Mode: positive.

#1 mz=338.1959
55.0550 | 43 C4H7+
63.9051 | 32
75.0273 | 28
78.9986 | 32
89.0060 | 35
91.9100 | 43
101.0601 | 31
107.0492 | 999 C7H7O+
125.0965 | 38
133.0649 | 407 C9H9O+
140.0070 | 28
150.0915 | 369 C9H12NO+
151.0767 | 39
168.1022 | 478 C9H14NO2+
259.1353 | 46
260.2617 | 36
313.0574 | 30
320.1855 | 753 C18H26NO4+ loss of H2O
321.1888 | 69
338.2004 | 180 C18H28NO5+ (precursor)
Interpretation: Tentative composition C18H28NO5+. tR 3.2 min.
Structure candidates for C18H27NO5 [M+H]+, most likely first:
  4% CC1CC(C2CCC3N2CC(O)CCC32CC(C)C(=O)O2)OC1=O
  3% CCCC1(C(=O)O)CN(Cc2cccc(OCCO)c2)CCC1O
  3% CC(C)C(C)(C(=O)NCC(O)COc1ccccc1)C(C)C(=O)O (in silico)
  90% none of these

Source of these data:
Organism: Rattus norvegicus
MS platform: Q Exactive
Preparation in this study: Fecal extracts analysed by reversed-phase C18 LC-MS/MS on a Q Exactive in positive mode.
Treatment: prebiotic diet
Material: feces
Setting: chronic disruption of rhythms
Data set: ONR Primary - Rat - fecal
MassIVE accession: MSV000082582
